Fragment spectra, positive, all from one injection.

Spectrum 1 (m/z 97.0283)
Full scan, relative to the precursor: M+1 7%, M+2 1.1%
strong (>30%): 69.0335 [C4H5O+] 97.0285 [precursor]
medium (5-30%): 71.0128 [C3H3O2+]
weak (<5%): 53.0024 [C3HO+] 55.0180 [C3H3O+] 55.0543 69.0699 70.0287 79.0543
Annotation?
The ion is C5H5O2+. Retention time: 4.5 min. Collision energy 60.

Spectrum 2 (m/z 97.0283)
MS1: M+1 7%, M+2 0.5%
strong (>30%): 69.0335 [C4H5O+] 97.0285 [precursor]
medium (5-30%): 71.0128 [C3H3O2+]
weak (<5%): 53.0025 [C3HO+] 55.0181 [C3H3O+] 70.0289 79.0544
Identity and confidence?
The ion is C5H5O2+. Possibly formed in the source. Retention time: 4.1 min. Collision energy 60.

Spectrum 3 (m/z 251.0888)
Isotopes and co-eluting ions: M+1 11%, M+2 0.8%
strong (>30%): 59.0492 [C3H7O+] 191.0681 [C9H12NaO3+] 206.9823 251.0890 [precursor]
medium (5-30%): 56.9648 67.0543 [C5H7+] 69.0699 [C5H9+] 79.0541 [C6H7+] 81.0698 [C6H9+] 91.0544 [C7H7+] 93.0701 [C7H9+] 95.0491 [C6H7O+] 95.0860 [C7H11+] 97.0078 102.0465 [C8H6+•] 105.0449 105.0704 [C8H9+] 107.0853 [C8H11+] 109.0651 [C7H9O+] 119.0185 121.0077 121.1016 [C9H13+] 133.0078 135.0808 [C9H11O+] 149.0028 149.0955 [C10H13O+] 163.1126 175.0183 192.9652
Identity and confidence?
The ion is C11H16NaO5+. This ion alone may not settle the call. Retention time: 4.7 min. Collision energy 60.

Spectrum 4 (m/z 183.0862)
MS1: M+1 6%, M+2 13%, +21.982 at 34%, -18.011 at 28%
strong (>30%): 69.0335 [C4H5O+]
medium (5-30%): 55.0181 [C3H3O+] 55.0545 [C4H7+] 56.9424 57.0337 [C3H5O+] 61.0285 [C2H5O2+] 67.0543 [C5H7+] 71.0492 [C4H7O+] 72.9372 73.0284 [C3H5O2+] 81.0335 [C5H5O+] 83.0491 [C5H7O+] 85.0285 [C4H5O2+] 87.0441 [C4H7O2+] 90.9477 95.0492 95.0856 99.0442 [C5H7O2+] 111.0442 [C6H7O2+] 123.0806 129.0548 [C6H9O3+]
weak (<5%): 55.9346 64.9273 81.0699 103.0393 [C4H7O3+] 104.9634 113.9637 122.9741 123.9645 147.0651 [C6H11O4+]
Best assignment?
Tentative: Mannitol (C6H14O6, [M+H]+), OCC(O)C(O)C(O)C(O)CO, or a close isomer. (Organooxygen compounds). Retention time: 4.3 min. Collision energy 60.

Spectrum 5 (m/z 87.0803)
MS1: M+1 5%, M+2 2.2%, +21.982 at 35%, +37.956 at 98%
strong (>30%): 69.0699 [C5H9+]
medium (5-30%): 53.0025 59.0492 [C3H7O+] 69.0335 87.0805 [precursor]
weak (<5%): 55.0179 57.0701
What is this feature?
Ion C5H11O+, likely [M+H]+ of C5H10O; structure open. Likely class: Organooxygen compounds. Retention time: 4.0 min. Collision energy 60.
Ranked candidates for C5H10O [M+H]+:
- 2-methyl-3-buten-2-ol, C=CC(C)(C)O 0.33
- Cyclopentanol, OC1CCCC1 0.08
- 2-Pentanone, CCCC(C)=O 0.03
- Isovaleraldehyde, CC(C)CC=O 0.03
- 2-methylbutanal, CCC(C)C=O 0.03
- something else 0.50

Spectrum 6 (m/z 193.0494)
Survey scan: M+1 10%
strong (>30%): 91.0543 [C7H7+] 119.0492 [C8H7O+] 193.0488 [precursor]
medium (5-30%): 59.0493 65.0386 [C5H5+] 90.0464 [C7H6+•] 95.0491 [C6H7O+] 103.0543 [C8H7+] 105.0449 147.0441 [C9H7O2+]
weak (<5%): 67.0543 79.0543 [C6H7+] 81.0699 89.0385 98.9594 118.0411 161.0597
Which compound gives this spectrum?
Ion C10H9O4+, likely [M+H]+ of C10H8O4; structure open. Retention time: 4.5 min. Collision energy 60.

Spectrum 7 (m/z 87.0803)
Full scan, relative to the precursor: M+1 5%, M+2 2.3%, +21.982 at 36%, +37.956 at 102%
strong (>30%): 69.0699 [C5H9+] 87.0804 [precursor]
medium (5-30%): 59.0493 [C3H7O+] 69.0334
weak (<5%): 53.0024 55.0180 57.0701
Best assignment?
Ion C5H11O+, likely [M+H]+ of C5H10O; structure open. Retention time: 4.5 min. Collision energy 60.
Ranked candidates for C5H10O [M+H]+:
- Cyclopentanol, OC1CCCC1 0.25
- 2-Methyltetrahydrofuran, CC1CCCO1 0.05
- Isoprenol, C=C(C)CCO 0.04
- Tetrahydropyran, C1CCOCC1 0.03
- something else 0.63

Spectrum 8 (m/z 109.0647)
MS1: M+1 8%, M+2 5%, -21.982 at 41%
strong (>30%): 79.0543 [C6H7+] 81.0699 [C6H9+] 109.0649 [precursor]
medium (5-30%): 53.0388 [C4H5+] 65.0386 [C5H5+] 67.0542 [C5H7+] 69.0335 [C4H5O+] 81.0336 [C5H5O+] 94.0414
weak (<5%): 66.0464 95.0493 [C6H7O+] 105.0449
Annotation?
The ion is C7H9O+. Retention time: 4.2 min. Collision energy 60.

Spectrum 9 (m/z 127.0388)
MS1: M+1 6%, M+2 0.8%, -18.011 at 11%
strong (>30%): 62.9291 69.0335 [C4H5O+] 81.0335 [C5H5O+] 109.0285 [C6H5O2+] 127.0391 [precursor]
medium (5-30%): 53.0388 [C4H5+] 55.0181 71.0491 [C4H7O+] 79.0541 81.0699 85.0284 [C4H5O2+] 97.0285 [C5H5O2+] 99.0441 [C5H7O2+] 112.9659
weak (<5%): 57.0337 [C3H5O+] 67.0542 83.0129 [C4H3O2+] 85.0509 85.0649
Identity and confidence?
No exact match. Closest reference: 3,4-dihydroxyphenylglycol, OCC(O)c1ccc(O)c(O)c1 ([M+H-H2O]+ 153.0546), shifted by -26.0157 (-C2H2). That gives C6H7O3+. The scaffold is a hypothesis. Retention time: 4.6 min. Collision energy 60.

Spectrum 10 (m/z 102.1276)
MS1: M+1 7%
strong (>30%): 102.1278 [precursor]
medium (5-30%): 58.0653 [C3H8N+] 74.0964 [C4H12N+]
weak (<5%): 56.0495 57.0701 [C4H9+] 60.0444 61.0284 72.0807 [C4H10N+] 74.0601 84.0445 85.0284
Annotation?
Ion C6H16N+, likely [M+H]+ of C6H15N; structure open. Likely class: Organonitrogen compounds. Retention time: 4.5 min. Collision energy 60.
Ranked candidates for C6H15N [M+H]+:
- Triethylamine, CCN(CC)CC 0.56
- something else 0.44

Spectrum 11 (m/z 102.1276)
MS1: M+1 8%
strong (>30%): 102.1278 [precursor]
medium (5-30%): 58.0653 [C3H8N+] 74.0964 [C4H12N+]
weak (<5%): 56.0495 57.0700 [C4H9+] 60.0444 72.0808 [C4H10N+] 74.0602 84.0444 85.0285
What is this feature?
Ion C6H16N+, likely [M+H]+ of C6H15N; structure open. Likely class: Organonitrogen compounds. Retention time: 4.6 min. Collision energy 60.
Ranked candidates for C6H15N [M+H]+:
- Triethylamine, CCN(CC)CC 0.56
- something else 0.44

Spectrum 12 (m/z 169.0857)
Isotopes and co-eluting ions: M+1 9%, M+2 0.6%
strong (>30%): 79.0542 [C6H7+] 81.0699 [C6H9+] 109.0649 [C7H9O+] 123.0805 [C8H11O+]
medium (5-30%): 60.9382 65.0387 [C5H5+] 67.0543 [C5H7+] 70.0651 91.0542 [C7H7+] 93.0699 [C7H9+] 95.0492 [C6H7O+] 95.0857 [C7H11+] 104.9634 105.0699 [C8H9+] 107.0857 [C8H11+] 108.9591 109.0285 [C6H5O2+] 109.1012 111.0441 [C6H7O2+] 123.1168 127.0753 [C7H11O2+] 151.0390 169.0862 [precursor]
weak (<5%): 53.0387 56.9424 69.0335 71.0492 [C4H7O+] 72.9372 90.9478 122.9742 141.0912 151.0756 151.1118
Annotation?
Ion C9H13O3+, likely [M+H]+ of C9H12O3; structure open. Retention time: 4.7 min. Collision energy 60.
Ranked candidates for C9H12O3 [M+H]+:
- 3-methyl-2-(3-oxobutyl)-2H-furan-5-one, CC(=O)CCC1OC(=O)C=C1C 0.06
- (4-methyl-6-oxohexa-2,4-dienyl) acetate, CC(=O)OCC=CC(C)=CC=O 0.04
- something else 0.90

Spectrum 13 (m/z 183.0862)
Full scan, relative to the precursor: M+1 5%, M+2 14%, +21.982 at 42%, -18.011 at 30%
strong (>30%): 69.0335 [C4H5O+] 83.0492 [C5H7O+]
medium (5-30%): 55.0544 [C4H7+] 56.9424 57.0337 [C3H5O+] 61.0285 [C2H5O2+] 71.0492 [C4H7O+] 73.0284 [C3H5O2+] 81.0335 [C5H5O+] 85.0285 [C4H5O2+] 87.0442 [C4H7O2+] 95.0857 99.0441 [C5H7O2+] 103.0391 [C4H7O3+] 104.9635 111.0442 [C6H7O2+] 123.0805 129.0547 [C6H9O3+]
weak (<5%): 55.0181 [C3H3O+] 55.9346 67.0543 [C5H7+] 72.9372 90.9477 95.0490 122.9742 123.9642 147.0656 [C6H11O4+]
Which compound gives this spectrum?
C6H14O6, [M+H]+: Mannitol or an isomer (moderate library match). OCC(O)C(O)C(O)C(O)CO. Class: Organooxygen compounds. Retention time: 4.1 min. Collision energy 60.

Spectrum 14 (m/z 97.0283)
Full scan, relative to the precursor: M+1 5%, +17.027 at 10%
strong (>30%): 69.0335 [C4H5O+] 97.0285 [precursor]
medium (5-30%): 71.0128 [C3H3O2+]
weak (<5%): 53.0024 [C3HO+] 55.0180 [C3H3O+] 55.0545 67.0542 69.0699 70.0287 79.0543
What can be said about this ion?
The ion is C5H5O2+. Retention time: 4.4 min. Collision energy 60.

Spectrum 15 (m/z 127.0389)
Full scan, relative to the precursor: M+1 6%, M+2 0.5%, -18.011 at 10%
strong (>30%): 69.0335 [C4H5O+] 81.0336 [C5H5O+] 109.0285 [C6H5O2+] 127.0392 [precursor]
medium (5-30%): 53.0388 [C4H5+] 55.0181 62.9291 67.0543 71.0492 [C4H7O+] 79.0543 81.0699 97.0285 [C5H5O2+] 99.0441 [C5H7O2+] 109.0649 112.9659
weak (<5%): 83.0128 [C4H3O2+] 83.0492 [C5H7O+] 85.0285 [C4H5O2+] 85.0649
What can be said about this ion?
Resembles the [M+H-H2O]+ spectrum of 3,4-dihydroxyphenylglycol (OCC(O)c1ccc(O)c(O)c1, m/z 153.0546); the precursor differs by -C2H2. Ion formula C6H7O3+. Treat the relationship as a lead only. Retention time: 4.2 min. Collision energy 60.

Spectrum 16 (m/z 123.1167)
strong (>30%): 80.0495 81.0699 [C6H9+] 123.1168 [precursor]
medium (5-30%): 55.0544 [C4H7+] 67.0542 [C5H7+] 72.9372 79.0543 [C6H7+] 90.9479 95.0492 95.0856 [C7H11+] 96.0444 105.0450
weak (<5%): 57.0701 [C4H9+] 69.0698 77.0386 93.0701 [C7H9+] 108.0571
What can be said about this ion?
The ion is C9H15+. Retention time: 4.4 min. Collision energy 60.

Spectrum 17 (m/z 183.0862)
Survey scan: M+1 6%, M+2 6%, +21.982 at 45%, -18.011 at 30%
strong (>30%): 69.0335 [C4H5O+] 83.0492 [C5H7O+]
medium (5-30%): 55.0181 [C3H3O+] 55.0545 [C4H7+] 56.9424 57.0337 [C3H5O+] 61.0285 [C2H5O2+] 67.0542 [C5H7+] 71.0492 [C4H7O+] 72.9371 73.0285 [C3H5O2+] 81.0335 [C5H5O+] 85.0284 [C4H5O2+] 87.0441 [C4H7O2+] 90.9477 95.0491 95.0856 99.0441 [C5H7O2+] 103.0389 [C4H7O3+] 104.9633 111.0441 [C6H7O2+] 123.0805 129.0546 [C6H9O3+]
weak (<5%): 55.9346 64.9272 65.0385 81.0698 91.0392 [C3H7O3+] 91.0542 119.0857 122.9743 123.9643 137.0960 147.0652 [C6H11O4+]
Annotation?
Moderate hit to Mannitol, OCC(O)C(O)C(O)C(O)CO; C6H14O6 as [M+H]+. The formula is firmer than the structure. (Organic oxygen compounds > Organooxygen compounds). Retention time: 4.7 min. Collision energy 60.

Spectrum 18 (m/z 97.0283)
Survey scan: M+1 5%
strong (>30%): 69.0335 [C4H5O+] 97.0285 [precursor]
medium (5-30%): 71.0128 [C3H3O2+]
weak (<5%): 53.0024 [C3HO+] 55.0181 [C3H3O+] 55.0545 69.0699 70.0288 79.0543
Identity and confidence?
The ion is C5H5O2+. Retention time: 4.7 min. Collision energy 60.

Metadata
Mass spectrometer: Thermo Q Exactive Orbitrap
This injection: method: positive mode, data-dependent top5 MS2; run type: pooled QC; material: Plant; chromatography: Reversed phase; ACQUITY UPLC BEH C18 (100 x 2.1mm,1.7um)
Data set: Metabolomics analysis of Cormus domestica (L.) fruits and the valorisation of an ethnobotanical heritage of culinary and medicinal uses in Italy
